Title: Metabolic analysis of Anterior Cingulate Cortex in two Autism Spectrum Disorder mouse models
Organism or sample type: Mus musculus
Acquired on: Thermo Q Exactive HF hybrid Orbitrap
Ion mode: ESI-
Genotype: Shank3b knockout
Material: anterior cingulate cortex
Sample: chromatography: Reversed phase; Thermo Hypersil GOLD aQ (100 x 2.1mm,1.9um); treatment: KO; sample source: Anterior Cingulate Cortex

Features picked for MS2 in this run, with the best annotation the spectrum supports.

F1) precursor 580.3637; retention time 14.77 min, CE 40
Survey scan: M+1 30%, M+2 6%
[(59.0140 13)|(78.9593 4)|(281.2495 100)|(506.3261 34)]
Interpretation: Composition C28H55NO9P-; not identified further. Likely class: Glycerophospholipids.
Annotated peaks: 59.0140 C2H3O2-; 78.9593 O3P-; 281.2495 C18H33O2-; 506.3261 C25H49NO7P- loss of C3H6O2

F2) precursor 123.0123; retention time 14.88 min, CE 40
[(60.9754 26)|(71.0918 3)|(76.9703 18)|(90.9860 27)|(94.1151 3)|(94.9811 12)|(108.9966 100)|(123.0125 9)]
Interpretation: Ion formula probably C3H7O3S-.
Annotated peaks: 60.9754 CHOS- loss of C2H6O2; 76.9703 CHO2S- loss of C2H6O; 90.9860 C2H3O2S- loss of CH4O; 94.9811 CH3O3S- loss of C2H4; 108.9966 C2H5O3S- loss of CH2; 123.0125 precursor

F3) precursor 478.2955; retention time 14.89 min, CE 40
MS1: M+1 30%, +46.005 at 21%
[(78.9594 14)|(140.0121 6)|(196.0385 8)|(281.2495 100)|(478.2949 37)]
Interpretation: Level 3: LPE 18:1 | C23H46NO7P | [M-H]-. Double-bond position and branching are not determined.
Annotated peaks: 78.9594 O3P-; 140.0121 C2H7NO4P-; 196.0385 C5H11NO5P-; 281.2495 C18H33O2-; 478.2949 precursor

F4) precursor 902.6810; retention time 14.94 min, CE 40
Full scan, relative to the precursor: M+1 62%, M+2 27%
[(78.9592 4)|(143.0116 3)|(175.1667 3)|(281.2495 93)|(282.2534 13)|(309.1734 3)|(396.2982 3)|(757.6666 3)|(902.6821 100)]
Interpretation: Not annotated.

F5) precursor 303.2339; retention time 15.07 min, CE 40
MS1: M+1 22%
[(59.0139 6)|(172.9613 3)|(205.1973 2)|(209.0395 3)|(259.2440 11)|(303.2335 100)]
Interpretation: Composition C20H31O2-; not identified further. Likely class: Fatty Acyls. May be an in-source fragment.
Annotated peaks: 59.0139 C2H3O2-; 205.1973 C15H25- loss of C5H6O2; 259.2440 C19H31- loss of CO2; 303.2335 precursor

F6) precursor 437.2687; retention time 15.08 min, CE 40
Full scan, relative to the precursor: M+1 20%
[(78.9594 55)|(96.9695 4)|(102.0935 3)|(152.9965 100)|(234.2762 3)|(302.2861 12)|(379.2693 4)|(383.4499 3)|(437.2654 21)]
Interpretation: Composition C21H42O7P-; not identified further. Likely class: Glycerophospholipids.
Annotated peaks: 78.9594 O3P-; 152.9965 C3H6O5P-; 437.2654 precursor

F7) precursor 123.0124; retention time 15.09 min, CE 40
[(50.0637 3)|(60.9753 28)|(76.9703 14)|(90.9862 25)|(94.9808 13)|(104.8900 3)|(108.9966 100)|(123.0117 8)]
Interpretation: Ion formula probably C3H7O3S-.
Annotated peaks: 60.9753 CHOS- loss of C2H6O2; 76.9703 CHO2S- loss of C2H6O; 90.9862 C2H3O2S- loss of CH4O; 94.9808 CH3O3S- loss of C2H4; 108.9966 C2H5O3S- loss of CH2; 123.0117 precursor

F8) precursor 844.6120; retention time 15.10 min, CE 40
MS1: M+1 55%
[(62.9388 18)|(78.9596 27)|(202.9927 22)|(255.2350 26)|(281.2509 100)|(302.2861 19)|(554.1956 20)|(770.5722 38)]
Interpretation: Level 3: PC 18:1_18:1 | C44H84NO8P | [M+CH3COO]-.
Annotated peaks: 78.9596 O3P-; 302.2861 C21H36N-; 770.5722 C43H81NO8P- loss of C3H6O2

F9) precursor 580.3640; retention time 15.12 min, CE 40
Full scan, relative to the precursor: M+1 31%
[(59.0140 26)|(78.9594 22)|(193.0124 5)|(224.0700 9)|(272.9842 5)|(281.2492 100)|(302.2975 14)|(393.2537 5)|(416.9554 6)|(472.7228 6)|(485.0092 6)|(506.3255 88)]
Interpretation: Composition C28H55NO9P-; not identified further. Likely class: Glycerophospholipids.
Annotated peaks: 59.0140 C2H3O2-; 78.9594 O3P-; 193.0124 C2H10O8P-; 224.0700 C7H15NO5P-; 281.2492 C18H33O2-; 506.3255 C25H49NO7P- loss of C3H6O2

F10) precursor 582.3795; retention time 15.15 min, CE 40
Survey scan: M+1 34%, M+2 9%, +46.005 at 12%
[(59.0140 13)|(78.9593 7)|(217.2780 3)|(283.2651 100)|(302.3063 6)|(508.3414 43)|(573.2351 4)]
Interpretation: Composition C28H57NO9P-; not identified further. Likely class: Glycerophospholipids.
Annotated peaks: 59.0140 C2H3O2-; 78.9593 O3P-; 283.2651 C18H35O2-; 508.3414 C25H51NO7P- loss of C3H6O2

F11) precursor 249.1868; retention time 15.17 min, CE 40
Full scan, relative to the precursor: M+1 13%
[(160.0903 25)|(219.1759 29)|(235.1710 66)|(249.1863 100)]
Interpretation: C16H25O2-; most likely C16H26O2 as [M-H]-. No structure assigned. Likely class: Benzene and substituted derivatives.
Annotated peaks: 160.0903 C11H12O-•; 219.1759 C15H23O- loss of CH2O; 235.1710 C15H23O2- loss of CH2; 249.1863 precursor
Chance of each structure for C16H26O2 [M-H]-: 0.28 2,6-ditert-butyl-4-(methoxymethyl)phenol, COCc1cc(C(C)(C)C)c(O)c(C(C)(C)C)c1; 0.06 4-(methoxymethyl)-2,6-bis(2-methylpropyl)phenol, COCc1cc(CC(C)C)c(O)c(CC(C)C)c1; 0.06 Cc1cc(C(C)(C)CC(C)(C)C)cc(CO)c1O; 0.04 2,6-di(butan-2-yl)-4-(methoxymethyl)phenol, CCC(C)c1cc(COC)cc(C(C)CC)c1O; 0.56 none of these

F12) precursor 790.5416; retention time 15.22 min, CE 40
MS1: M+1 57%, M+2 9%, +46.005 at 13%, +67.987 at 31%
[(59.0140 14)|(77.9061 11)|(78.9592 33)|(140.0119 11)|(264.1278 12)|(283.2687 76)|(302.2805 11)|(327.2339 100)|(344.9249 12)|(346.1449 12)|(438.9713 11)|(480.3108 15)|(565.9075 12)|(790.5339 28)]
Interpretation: C45H77NO8P-; most likely C45H78NO8P as [M-H]-. No structure assigned. Likely class: Glycerophospholipids.
Annotated peaks: 59.0140 C2H3O2-; 78.9592 O3P-; 140.0119 C2H7NO4P-; 327.2339 C22H31O2-; 346.1449 C22H20NO3-; 480.3108 C23H47NO7P-; 790.5339 precursor
